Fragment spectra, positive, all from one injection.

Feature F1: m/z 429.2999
429.3041 [457] C27H41O4+ (precursor)
411.2899 [999] C27H39O3+ (loss of H2O)
365.2846 [248] C26H37O+ (loss of CH2O2 + H2O)
173.1327 [228] C13H17+
159.1171 [470] C12H15+
157.1009 [333] C12H13+
133.1013 [222] C10H13+
95.0855 [298] C7H11+
93.0700 [217]
81.0700 [340]
Result: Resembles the [M+H-2H2O]+ spectrum of 3-alpha-7-beta-12-keto (CC(CCC(=O)O)C1CCC2C3C(O)CC4CC(O)CCC4(C)C3CC(=O)C12C, m/z 371.2581); the precursor differs by +C3H6O. That gives C27H41O4+. The link is tentative. Retention time: 239 s.

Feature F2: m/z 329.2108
329.2117 [999] C21H29O3+ (precursor)
311.2004 [858] C21H27O2+ (loss of H2O)
283.2058 [606] C20H27O+ (loss of CH2O2)
269.1905 [261] C19H25O+ (loss of C2H4O2)
265.1952 [250] C20H25+ (loss of CH2O2 + H2O)
209.1328 [224] C16H17+ (loss of C5H12O3)
171.1170 [221] C13H15+ (loss of C8H14O3)
159.1171 [225] C12H15+ (loss of C9H14O3)
145.1015 [227] C11H13+ (loss of C10H16O3)
85.0650 [673] C5H9O+
Result: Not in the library, but it fragments like 3,8,12,16-tetramethyl-7,18-dioxatricyclo[13.3.0.06,8]octadeca-2,11,15-trien-17-one (CC1=CCCC2(C)OC2CCC(C)=CC2OC(=O)C(C)=C2CC1) offset by +12.0000 = +C. Ion C21H29O3+, neutral C21H28O3. The formula is firmer than the structure. Retention time: 259 s.

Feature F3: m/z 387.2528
387.2562 [639] C24H35O4+ (precursor)
369.2439 [999] C24H33O3+ (loss of H2O)
351.2317 [747] C24H31O2+ (loss of 2 H2O)
341.2487 [283] C23H33O2+ (loss of CH2O2)
333.2220 [246] C24H29O+ (loss of 3 H2O)
323.2371 [241] C23H31O+ (loss of CH2O2 + H2O)
305.2263 [317] C23H29+ (loss of CH6O4)
197.1330 [259] C15H17+ (loss of C9H18O4)
147.1171 [320] C11H15+
107.0856 [251] C8H11+
Result: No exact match. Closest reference: Dehydrocholic acid, CC(CCC(=O)O)C1CCC2C3C(=O)CC4CC(=O)CCC4(C)C3CC(=O)C12C ([M+H-H2O]+ 385.2373), shifted by +2.0157 (+H2). Ion formula C24H35O4+. The link is tentative. Retention time: 260 s.

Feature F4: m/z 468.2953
333.2431 [999] C21H33O3+ (loss of C4H9NO4)
315.2318 [198] C21H31O2+ (loss of C4H11NO5)
297.2221 [91]
147.1170 [270] C11H15+
145.1021 [74] C11H13+
121.1017 [90] C9H13+
109.1013 [77] C8H13+
101.0236 [236] C4H5O3+
95.0855 [78] C7H11+
81.0702 [81] C6H9+
Result: Likely formula C25H38O7 ([M+NH4]+, ion C25H42NO7+). Retention time: 262 s.

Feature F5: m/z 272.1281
272.1282 [999] C16H18NO3+ (precursor)
255.2108 [81]
254.1175 [48] C16H16NO2+ (loss of H2O)
253.1962 [82]
185.1323 [84] C14H17+ (loss of C2HNO3)
159.1171 [78] C12H15+ (loss of C4H3NO3)
157.1020 [49] C12H13+ (loss of C4H5NO3)
147.1169 [103] C11H15+ (loss of C5H3NO3)
95.0856 [102] C7H11+ (loss of C9H7NO3)
81.0701 [88] C6H9+ (loss of C10H9NO3)
Result: Likely formula C16H17NO3 ([M+H]+, ion C16H18NO3+). Retention time: 268 s.

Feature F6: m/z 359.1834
359.1810 [410] C19H28NaO5+ (precursor)
342.1759 [106]
341.2836 [76]
341.2087 [80]
341.1718 [999] C19H26NaO4+ (loss of H2O)
340.1978 [71]
135.1171 [67] C10H15+
107.0857 [77] C8H11+
81.0701 [106] C6H9+
69.0703 [69] C5H9+
Result: Likely formula C19H28O5 ([M+Na]+, ion C19H28NaO5+). Retention time: 280 s.

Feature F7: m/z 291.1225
291.1243 [263] C16H19O5+ (precursor)
273.1115 [253] C16H17O4+ (loss of H2O)
245.1190 [249]
205.1230 [109] C13H17O2+ (loss of C3H2O3)
195.0653 [999] C10H11O4+ (loss of C6H8O)
177.0554 [313] C10H9O3+ (loss of C6H10O2)
149.0603 [103] C9H9O2+ (loss of C7H10O3)
97.0649 [225] C6H9O+ (loss of C10H10O4)
81.0700 [119] C6H9+
69.0704 [152] C5H9+
Result: Likely formula C16H18O5 ([M+H]+, ion C16H19O5+). Retention time: 284 s.

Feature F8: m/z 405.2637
387.2543 [761] C24H35O4+ (loss of H2O)
369.2425 [474] C24H33O3+ (loss of 2 H2O)
341.2493 [999]
159.1165 [392] C12H15+
107.0858 [419] C8H11+
105.0701 [974] C8H9+
95.0856 [413] C7H11+
95.0492 [528] C6H7O+
81.0337 [526] C5H5O+
62.9823 [417]
Result: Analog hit: cholic acid | CC(CCC(=O)O)C1CCC2C3C(O)CC4CC(O)CCC4(C)C3CC(O)C12C | [M+H-H2O]+ | delta +13.9793 | +O -H2. Ion formula C24H37O5+. The scaffold is a hypothesis. Retention time: 290 s.

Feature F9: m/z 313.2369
295.2273 [999] C18H31O3+ (loss of H2O)
277.2155 [566] C18H29O2+ (loss of 2 H2O)
169.1231 [382] C10H17O2+ (loss of C8H16O2)
163.1123 [281] C11H15O+ (loss of C7H18O3)
141.1274 [706] C9H17O+ (loss of C9H16O3)
109.1014 [257] C8H13+
99.0806 [615] C6H11O+
81.0701 [331] C6H9+
71.0859 [573] C5H11+
67.0547 [331] C5H7+
Result: The ion is C18H33O4+. Retention time: 290 s.

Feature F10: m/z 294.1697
277.2155 [231]
277.1433 [749] C16H21O4+ (loss of NH3)
259.1334 [750] C16H19O3+ (loss of H2O + NH3)
241.1227 [259] C16H17O2+ (loss of 2 H2O + NH3)
231.1380 [999] C15H19O2+ (loss of CH5NO2)
215.1069 [255] C14H15O2+ (loss of C2H9NO2)
168.1022 [407] C9H14NO2+ (loss of C7H10O2)
151.1119 [261] C10H15O+ (loss of C6H9NO3)
95.0857 [306] C7H11+ (loss of C9H13NO4)
93.0701 [234] C7H9+
Result: The ion is C16H24NO4+. Retention time: 304 s.

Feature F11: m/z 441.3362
441.3419 [175] C29H45O3+ (precursor)
423.3246 [175]
159.1172 [185] C12H15+
149.0963 [999] C10H13O+
133.1013 [93] C10H13+
121.1016 [234] C9H13+
109.1015 [250] C8H13+
107.0859 [189] C8H11+
95.0856 [260] C7H11+
81.0702 [181] C6H9+
Result: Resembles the [M+H-H2O]+ spectrum of Trametenolic acid (CC(C)=CCCC(C(=O)O)C1CCC2(C)C3=C(CCC12C)C1(C)CCC(O)C(C)(C)C1CC3, m/z 439.3571); the precursor differs by +O -CH2. That gives C29H45O3+. Treat the relationship as a lead only. Retention time: 326 s.

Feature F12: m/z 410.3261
358.2837 [103]
357.2788 [999] C24H37O2+ (loss of 2 H2O + NH3)
356.2672 [162]
339.2671 [140] C24H35O+ (loss of H9NO3)
215.1797 [94] C16H23+ (loss of C8H21NO4)
149.0964 [160] C10H13O+
135.1166 [99] C10H15+
109.1013 [98] C8H13+
95.0856 [121] C7H11+
81.0701 [101] C6H9+
Result: Likely formula C24H40O4 ([M+NH4]+, ion C24H44NO4+). Class: Steroids and steroid derivatives. Retention time: 345 s.

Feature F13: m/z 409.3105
409.3096 [198] C28H41O2+ (precursor)
189.1270 [65] C13H17O+
149.0964 [999] C10H13O+
145.1012 [65] C11H13+
135.1168 [66] C10H15+
123.1169 [75] C9H15+
121.1009 [78] C9H13+
109.1011 [197] C8H13+
95.0856 [73] C7H11+
81.0703 [83] C6H9+
Result: The ion is C28H41O2+. This ion alone may not settle the call. Retention time: 358 s.

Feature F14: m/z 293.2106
293.2110 [999] C18H29O3+ (precursor)
275.2005 [287] C18H27O2+ (loss of H2O)
223.1332 [134] C13H19O3+ (loss of C5H10)
151.1120 [703] C10H15O+ (loss of C8H14O2)
121.1012 [210] C9H13+ (loss of C9H16O3)
109.1014 [279] C8H13+ (loss of C10H16O3)
95.0857 [569] C7H11+ (loss of C11H18O3)
95.0492 [368] C6H7O+ (loss of C12H22O2)
81.0700 [410] C6H9+
67.0546 [256] C5H7+
Result: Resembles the [M+H]+ spectrum of FA 18:3 (m/z 279.2319); the precursor differs by +O -H2. Likely C18H28O3, observed as [M+H]+. The link is tentative. Retention time: 361 s.

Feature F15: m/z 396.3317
384.4131 [80]
379.3061 [285] C20H43O6+ (loss of NH3)
149.1322 [104] C11H17+
133.0861 [493] C6H13O3+
109.1007 [120] C8H13+
89.0597 [999] C4H9O2+
85.1014 [132] C6H13+
81.0704 [81] C6H9+
71.0859 [359] C5H11+
57.0703 [265] C4H9+
Result: Likely formula C20H42O6 ([M+NH4]+, ion C20H46NO6+). Class: Organooxygen compounds. Retention time: 380 s.
Structure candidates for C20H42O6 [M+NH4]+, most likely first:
- 42% 2-[2-[2-[2-(2-decoxyethoxy)ethoxy]ethoxy]ethoxy]ethanol, CCCCCCCCCCOCCOCCOCCOCCOCCO
- 3% CCCCCCC(C)CCOCCOCCOCCOCCOCCO
- 55% something else

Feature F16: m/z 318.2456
300.2355 [624] C17H34NOS+ (loss of H2O)
272.2131 [147]
270.2423 [666] C16H32NO2+ (loss of CH4S)
136.0791 [999] C5H14NOS+ (loss of C12H22O)
119.0526 [171] C5H11OS+ (loss of C12H25NO)
118.0685 [754] C5H12NS+
101.0420 [413] C5H9S+
90.0373 [302] C3H8NS+
71.0495 [149] C4H7O+
70.0655 [564] C4H8N+
Result: Likely formula C17H35NO2S ([M+H]+, ion C17H36NO2S+). Retention time: 380 s.
Structure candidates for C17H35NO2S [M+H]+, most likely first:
- 23% N-(1-hydroxy-4-methylsulfanylbutan-2-yl)dodecanamide, CCCCCCCCCCCC(=O)NC(CO)CCSC
- 77% something else

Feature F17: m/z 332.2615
314.2519 [550] C18H36NOS+ (loss of H2O)
284.2582 [578] C17H34NO2+ (loss of CH4S)
136.0791 [999] C5H14NOS+ (loss of C13H24O)
119.0857 [118] C9H11+
119.0529 [109] C5H11OS+
118.0686 [598] C5H12NS+
101.0421 [460] C5H9S+
95.0856 [103] C7H11+
90.0373 [210] C3H8NS+
70.0655 [455] C4H8N+
Result: Likely formula C18H37NO2S ([M+H]+, ion C18H38NO2S+). Retention time: 396 s.

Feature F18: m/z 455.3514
320.1787 [592]
145.1010 [616] C11H13+
133.9976 [453]
121.1011 [680] C9H13+
119.0853 [566] C9H11+
109.1015 [999] C8H13+
95.0855 [579] C7H11+
70.0856 [402]
Result: The ion is C30H47O3+. Retention time: 401 s.

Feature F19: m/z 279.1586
261.2215 [200]
149.0235 [999] C8H5O3+ (loss of C8H18O)
147.1170 [533] C11H15+ (loss of C5H8O4)
109.1012 [241] C8H13+ (loss of C8H10O4)
99.0805 [567] C6H11O+ (loss of C10H12O3)
95.0856 [538] C7H11+ (loss of C9H12O4)
81.0701 [517] C6H9+ (loss of C10H14O4)
71.0859 [545] C5H11+
67.0547 [390] C5H7+
57.0705 [304] C4H9+
Result: Likely formula C16H22O4 ([M+H]+, ion C16H23O4+). Retention time: 405 s.

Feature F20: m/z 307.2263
307.2265 [532] C19H31O3+ (precursor)
275.2020 [232]
177.1279 [176] C12H17O+ (loss of C7H14O2)
163.1127 [150] C11H15O+ (loss of C8H16O2)
151.1121 [999] C10H15O+ (loss of C9H16O2)
99.0805 [152] C6H11O+
95.0860 [212] C7H11+
95.0492 [370] C6H7O+
81.0706 [167] C6H9+
71.0861 [176] C5H11+
Result: Level 3: related to FA 18:3;O, with +C (+12.0000 Da). Likely C19H30O3, observed as [M+H]+. The link is tentative. Retention time: 419 s.

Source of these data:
Sample origin: Rattus norvegicus
Instrument: Q Exactive
Study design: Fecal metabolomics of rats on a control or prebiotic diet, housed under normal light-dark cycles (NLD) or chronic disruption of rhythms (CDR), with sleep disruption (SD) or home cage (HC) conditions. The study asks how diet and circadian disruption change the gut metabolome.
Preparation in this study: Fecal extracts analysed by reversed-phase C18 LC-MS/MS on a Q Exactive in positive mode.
Sample: setting: normal light-dark cycle; material: feces; treatment: control diet
Data set: ONR Primary - Rat - fecal
